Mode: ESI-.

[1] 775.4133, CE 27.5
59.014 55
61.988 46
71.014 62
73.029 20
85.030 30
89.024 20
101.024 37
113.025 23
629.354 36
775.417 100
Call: Composition C38H63O16-; not identified further. Class: Prenol lipids. (p = 1.00).
Fragment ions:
  775.417 C38H63O16- precursor
  629.354 C32H53O12-
  113.025 C5H5O3-
  101.024 C4H5O3-
  89.024 C3H5O3-
  85.030 C4H5O2-
  73.029 C3H5O2-
  71.014 C3H3O2-
  59.014 C2H3O2-

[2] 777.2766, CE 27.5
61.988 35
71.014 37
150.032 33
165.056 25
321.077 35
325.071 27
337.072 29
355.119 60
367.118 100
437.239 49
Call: Composition C41H45O15-; not identified further. Class: 2-arylbenzofuran flavonoids. (p = 0.98).
Fragment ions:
  367.118 C21H19O6-
  355.119 C20H19O6-
  337.072 C19H13O6-
  321.077 C19H13O5-
  165.056 C9H9O3-
  150.032 C8H6O3-•
  71.014 C3H3O2-

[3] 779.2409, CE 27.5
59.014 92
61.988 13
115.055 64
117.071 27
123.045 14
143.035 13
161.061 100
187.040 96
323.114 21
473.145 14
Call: Composition C36H43O19-; not identified further. (p = 1.00).
Fragment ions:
  473.145 C24H25O10-
  323.114 C16H19O7-
  187.040 C11H7O3-
  161.061 C10H9O2-
  143.035 C6H7O4-
  123.045 C7H7O2-
  117.071 C9H9-
  115.055 C9H7-
  59.014 C2H3O2-

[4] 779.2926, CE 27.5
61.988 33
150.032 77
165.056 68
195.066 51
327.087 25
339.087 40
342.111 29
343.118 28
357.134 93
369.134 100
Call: Composition C41H47O15-; not identified further. (p = 0.98).
Fragment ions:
  369.134 C21H21O6-
  357.134 C20H21O6-
  327.087 C18H15O6-
  195.066 C10H11O4-
  165.056 C9H9O3-
  150.032 C8H6O3-•

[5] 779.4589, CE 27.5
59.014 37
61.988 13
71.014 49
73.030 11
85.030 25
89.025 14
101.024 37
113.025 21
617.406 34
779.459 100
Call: Composition C42H67O13-; not identified further. Class: Prenol lipids. (p = 1.00).
Fragment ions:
  779.459 C42H67O13- precursor
  617.406 C36H57O8-
  113.025 C5H5O3-
  101.024 C4H5O3-
  89.025 C3H5O3-
  85.030 C4H5O2-
  73.030 C3H5O2-
  71.014 C3H3O2-
  59.014 C2H3O2-

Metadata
Organism listed for the study: Arundina graminifolia
Instrument: Q Exactive
Data set: Reference metabolome of Arundina graminifolia, several tissues, redundant spectra removed
